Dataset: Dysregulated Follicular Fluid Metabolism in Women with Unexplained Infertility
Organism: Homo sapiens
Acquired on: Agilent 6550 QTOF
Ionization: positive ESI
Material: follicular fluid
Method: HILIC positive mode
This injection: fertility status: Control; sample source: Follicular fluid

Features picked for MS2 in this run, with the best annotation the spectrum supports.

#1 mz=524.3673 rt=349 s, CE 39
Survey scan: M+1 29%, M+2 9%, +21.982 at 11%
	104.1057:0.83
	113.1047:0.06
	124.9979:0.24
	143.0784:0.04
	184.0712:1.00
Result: Fragments are those of a lysophosphatidylcholine. Mass fits LPC 18:0, C26H54NO7P, as [M+H]+.
Peak formulas, by exact mass: 184.0712 C5H15NO4P+ | 124.9979 C2H6O4P+ | 104.1057 C5H14NO+

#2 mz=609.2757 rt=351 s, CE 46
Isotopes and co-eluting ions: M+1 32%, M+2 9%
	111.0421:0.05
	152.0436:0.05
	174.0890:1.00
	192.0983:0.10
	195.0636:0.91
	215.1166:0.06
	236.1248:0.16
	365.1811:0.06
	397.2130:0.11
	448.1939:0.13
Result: Reserpine, COC(=O)C1C2CC3c4[nH]c5cc(OC)ccc5c4CCN3CC2CC(OC(=O)c2cc(OC)c(OC)c(OC)c2)C1OC or a close isomer (C33H40N2O9, [M+H]+).
Structure candidates for C33H40N2O9 [M+H]+, most likely first: Reserpine, COC(=O)C1C2CC3c4[nH]c5cc(OC)ccc5c4CCN3CC2CC(OC(=O)c2cc(OC)c(OC)c(OC)c2)C1OC (0.44) | Methoserpidine, COC(=O)C1C2CC3c4[nH]c5ccc(OC)cc5c4CCN3CC2CC(OC(=O)c2cc(OC)c(OC)c(OC)c2)C1OC (0.09) | other (0.47)
Peak formulas, by exact mass: 448.1939 C26H28N2O5+• | 397.2130 C28H29O2+ | 215.1166 C13H15N2O+ | 195.0636 C10H11O4+ | 174.0890 C11H12NO+ | 111.0421 C6H7O2+

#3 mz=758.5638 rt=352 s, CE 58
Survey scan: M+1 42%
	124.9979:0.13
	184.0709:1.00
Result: PC 34:2, C42H80NO8P, [M+H]+; phosphatidylcholine by its class-specific fragments.
Peak formulas, by exact mass: 184.0709 C5H15NO4P+ | 124.9979 C2H6O4P+

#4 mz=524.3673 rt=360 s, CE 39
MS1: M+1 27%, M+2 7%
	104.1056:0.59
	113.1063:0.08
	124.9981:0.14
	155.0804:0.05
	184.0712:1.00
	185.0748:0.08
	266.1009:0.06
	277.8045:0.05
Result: Lipid: LPC 18:0 (C26H54NO7P, [M+H]+). The spectrum gives chain length, not branching or attachment site.
Peak formulas, by exact mass: 184.0712 C5H15NO4P+ | 124.9981 C2H6O4P+ | 104.1056 C5H14NO+

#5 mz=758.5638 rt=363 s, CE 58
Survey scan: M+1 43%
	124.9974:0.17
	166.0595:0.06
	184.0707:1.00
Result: Lipid: PC 34:2 (C42H80NO8P, [M+H]+).
Peak formulas, by exact mass: 184.0707 C5H15NO4P+

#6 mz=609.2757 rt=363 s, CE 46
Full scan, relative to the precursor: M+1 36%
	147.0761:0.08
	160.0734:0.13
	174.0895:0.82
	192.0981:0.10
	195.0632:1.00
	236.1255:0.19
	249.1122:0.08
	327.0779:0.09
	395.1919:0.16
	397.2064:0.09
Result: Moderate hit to Reserpine, COC(=O)C1C2CC3c4[nH]c5cc(OC)ccc5c4CCN3CC2CC(OC(=O)c2cc(OC)c(OC)c(OC)c2)C1OC; C33H40N2O9 as [M+H]+. The formula is firmer than the structure. Class: Alkaloids and derivatives / Yohimbine alkaloids.
Peak formulas, by exact mass: 236.1255 C13H18NO3+ | 195.0632 C10H11O4+ | 174.0895 C11H12NO+ | 160.0734 C10H10NO+

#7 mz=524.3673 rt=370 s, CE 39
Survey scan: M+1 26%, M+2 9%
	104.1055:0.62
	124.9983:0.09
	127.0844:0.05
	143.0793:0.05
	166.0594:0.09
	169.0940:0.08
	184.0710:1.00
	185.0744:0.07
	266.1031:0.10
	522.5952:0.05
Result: Lipid: LPC 18:0 (C26H54NO7P, [M+H]+).
Peak formulas, by exact mass: 184.0710 C5H15NO4P+ | 124.9983 C2H6O4P+ | 104.1055 C5H14NO+

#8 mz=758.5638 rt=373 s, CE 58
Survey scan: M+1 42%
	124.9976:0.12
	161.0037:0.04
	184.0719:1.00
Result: PC 34:2, C42H80NO8P, [M+H]+; phosphatidylcholine by its class-specific fragments.
Peak formulas, by exact mass: 184.0719 C5H15NO4P+ | 124.9976 C2H6O4P+

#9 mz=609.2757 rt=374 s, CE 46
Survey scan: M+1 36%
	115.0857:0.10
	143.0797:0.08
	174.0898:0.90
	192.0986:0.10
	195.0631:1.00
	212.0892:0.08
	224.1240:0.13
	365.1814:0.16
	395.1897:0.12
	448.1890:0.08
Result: Reserpine, COC(=O)C1C2CC3c4[nH]c5cc(OC)ccc5c4CCN3CC2CC(OC(=O)c2cc(OC)c(OC)c(OC)c2)C1OC or a close isomer (C33H40N2O9, [M+H]+). Likely class: Corynanthean-type alkaloids.
Structure candidates for C33H40N2O9 [M+H]+, most likely first: Reserpine, COC(=O)C1C2CC3c4[nH]c5cc(OC)ccc5c4CCN3CC2CC(OC(=O)c2cc(OC)c(OC)c(OC)c2)C1OC (0.43) | Methoserpidine, COC(=O)C1C2CC3c4[nH]c5ccc(OC)cc5c4CCN3CC2CC(OC(=O)c2cc(OC)c(OC)c(OC)c2)C1OC (0.09) | other (0.48)
Peak formulas, by exact mass: 395.1897 C20H29NO7+• | 212.0892 C10H14NO4+ | 195.0631 C10H11O4+ | 174.0898 C11H12NO+ | 143.0797 C6H11N2O2+ | 115.0857 C5H11N2O+

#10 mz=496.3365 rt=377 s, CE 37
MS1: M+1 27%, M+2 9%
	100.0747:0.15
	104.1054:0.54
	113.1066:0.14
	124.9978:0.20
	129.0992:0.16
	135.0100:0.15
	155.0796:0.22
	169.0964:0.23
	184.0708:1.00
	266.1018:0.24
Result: lysophosphatidylcholine; LPC 16:0; C24H50NO7P; [M+H]+.
Peak formulas, by exact mass: 184.0708 C5H15NO4P+ | 169.0964 C6H18O3P+ | 124.9978 C2H6O4P+ | 104.1054 C5H14NO+ | 100.0747 C5H10NO+

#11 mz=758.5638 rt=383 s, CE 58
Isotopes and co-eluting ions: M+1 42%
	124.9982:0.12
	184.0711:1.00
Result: Lipid: PC 34:2 (C42H80NO8P, [M+H]+).
Peak formulas, by exact mass: 184.0711 C5H15NO4P+ | 124.9982 C2H6O4P+

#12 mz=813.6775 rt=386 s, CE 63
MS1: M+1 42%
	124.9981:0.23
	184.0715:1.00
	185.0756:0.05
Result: Level 3: SM 42:2;O2 | C47H93N2O6P | [M+H]+.
Peak formulas, by exact mass: 184.0715 C5H15NO4P+ | 124.9981 C2H6O4P+

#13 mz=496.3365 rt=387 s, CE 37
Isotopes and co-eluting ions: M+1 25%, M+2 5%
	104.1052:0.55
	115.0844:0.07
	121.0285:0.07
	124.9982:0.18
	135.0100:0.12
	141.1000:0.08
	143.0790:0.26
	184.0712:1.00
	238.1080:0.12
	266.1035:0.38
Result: Fragments are those of a lysophosphatidylcholine. Mass fits LPC 16:0, C24H50NO7P, as [M+H]+.
Peak formulas, by exact mass: 266.1035 C14H19O3P+• | 184.0712 C5H15NO4P+ | 124.9982 C2H6O4P+ | 104.1052 C5H14NO+

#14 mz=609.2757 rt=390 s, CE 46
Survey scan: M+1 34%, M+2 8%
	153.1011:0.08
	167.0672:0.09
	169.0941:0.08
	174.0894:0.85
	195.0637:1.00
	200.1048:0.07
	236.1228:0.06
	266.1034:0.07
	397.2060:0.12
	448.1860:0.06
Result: Tentative: Reserpine (C33H40N2O9, [M+H]+), COC(=O)C1C2CC3c4[nH]c5cc(OC)ccc5c4CCN3CC2CC(OC(=O)c2cc(OC)c(OC)c(OC)c2)C1OC, or a close isomer.
Peak formulas, by exact mass: 200.1048 C13H14NO+ | 195.0637 C10H11O4+ | 174.0894 C11H12NO+

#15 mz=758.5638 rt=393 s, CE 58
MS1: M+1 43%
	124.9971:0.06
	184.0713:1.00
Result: [M+H]+ of PC 34:2, C42H80NO8P (rule-based lipid annotation).
Peak formulas, by exact mass: 184.0713 C5H15NO4P+

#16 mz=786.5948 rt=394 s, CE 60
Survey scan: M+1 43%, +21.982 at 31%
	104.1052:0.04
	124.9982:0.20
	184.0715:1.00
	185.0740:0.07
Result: [M+H]+ of PC 36:2, C44H84NO8P (rule-based lipid annotation).
Peak formulas, by exact mass: 184.0715 C5H15NO4P+ | 124.9982 C2H6O4P+ | 104.1052 C5H14NO+

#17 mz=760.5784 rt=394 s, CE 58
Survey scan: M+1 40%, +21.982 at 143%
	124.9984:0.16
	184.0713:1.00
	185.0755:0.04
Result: Lipid: PC 34:1 (C42H82NO8P, [M+H]+).
Peak formulas, by exact mass: 184.0713 C5H15NO4P+ | 124.9984 C2H6O4P+

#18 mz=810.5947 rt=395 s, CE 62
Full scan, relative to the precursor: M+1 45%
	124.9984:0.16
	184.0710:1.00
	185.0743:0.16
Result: Level 3: PC 38:4 | C46H84NO8P | [M+H]+. Sum composition; the individual chains are not resolved.
Peak formulas, by exact mass: 184.0710 C5H15NO4P+ | 124.9984 C2H6O4P+

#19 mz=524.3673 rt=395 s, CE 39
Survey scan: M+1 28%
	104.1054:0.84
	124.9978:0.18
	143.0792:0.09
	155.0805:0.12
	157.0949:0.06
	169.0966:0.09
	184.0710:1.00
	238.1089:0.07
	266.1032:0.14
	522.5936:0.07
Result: lysophosphatidylcholine; LPC 18:0; C26H54NO7P; [M+H]+.
Peak formulas, by exact mass: 266.1032 C14H19O3P+• | 184.0710 C5H15NO4P+ | 169.0966 C6H18O3P+ | 124.9978 C2H6O4P+ | 104.1054 C5H14NO+

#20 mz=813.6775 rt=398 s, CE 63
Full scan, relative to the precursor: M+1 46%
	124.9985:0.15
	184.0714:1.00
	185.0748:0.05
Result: Fragments are those of a sphingomyelin. Mass fits SM 42:2;O2, C47H93N2O6P, as [M+H]+.
Peak formulas, by exact mass: 184.0714 C5H15NO4P+ | 124.9985 C2H6O4P+
